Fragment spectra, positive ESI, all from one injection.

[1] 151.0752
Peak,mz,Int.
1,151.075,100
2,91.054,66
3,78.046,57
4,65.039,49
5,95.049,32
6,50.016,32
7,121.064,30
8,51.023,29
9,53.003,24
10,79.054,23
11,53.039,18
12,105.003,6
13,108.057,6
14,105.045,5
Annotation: Ion formula C9H11O2+; adduct and structure open. Confidence 1.00. RT = 8.3 min.
Peak assignments: 151.075: C9H11O2+ precursor; 121.064: C8H9O+ (CH2O lost); 95.049: C6H7O+ (C3H4O lost); 91.054: C7H7+ (C2H4O2 lost); 79.054: C6H7+ (C3H4O2 lost); 78.046: C6H6+•; 65.039: C5H5+ (C4H6O2 lost); 53.039: C4H5+ (C5H6O2 lost); 53.003: C3HO+ (C6H10O lost); 51.023: C4H3+; 50.016: C4H2+•

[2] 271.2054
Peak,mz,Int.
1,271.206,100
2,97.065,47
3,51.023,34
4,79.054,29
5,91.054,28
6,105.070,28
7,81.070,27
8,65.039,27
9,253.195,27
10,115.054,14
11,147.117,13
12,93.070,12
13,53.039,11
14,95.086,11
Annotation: Ion formula C19H27O+; adduct and structure open. Class: Steroids and steroid derivatives. Confidence 1.00. RT = 8.3 min.
Structure candidates for C19H26O [M+H]+, most likely first: 0.26 CC12CCC3C(C=CC4=CCCCC43C)C1CCC2=O; 0.74 none of these
Peak assignments: 271.206: C19H27O+ precursor; 253.195: C19H25+ (H2O lost); 147.117: C11H15+; 115.054: C9H7+; 105.070: C8H9+; 97.065: C6H9O+; 95.086: C7H11+; 93.070: C7H9+; 91.054: C7H7+; 81.070: C6H9+; 79.054: C6H7+; 65.039: C5H5+; 53.039: C4H5+; 51.023: C4H3+

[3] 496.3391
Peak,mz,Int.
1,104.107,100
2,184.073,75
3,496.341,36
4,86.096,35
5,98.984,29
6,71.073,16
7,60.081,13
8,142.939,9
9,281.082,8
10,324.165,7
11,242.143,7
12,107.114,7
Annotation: Fragments are those of a lysophosphatidylcholine. Mass fits LPC 16:0, C24H50NO7P, as [M+H]+. RT = 8.4 min.
Peak assignments: 496.341: C24H51NO7P+ precursor; 184.073: C5H15NO4P+; 104.107: C5H14NO+; 98.984: H4O4P+; 86.096: C5H12N+; 60.081: C3H10N+

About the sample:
Sample origin: Homo sapiens
MS platform: Q Exactive
Study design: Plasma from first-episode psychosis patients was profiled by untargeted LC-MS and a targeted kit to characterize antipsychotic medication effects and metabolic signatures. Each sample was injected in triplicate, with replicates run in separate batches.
Clinical group: first episode psychosis
Material: plasma
Study: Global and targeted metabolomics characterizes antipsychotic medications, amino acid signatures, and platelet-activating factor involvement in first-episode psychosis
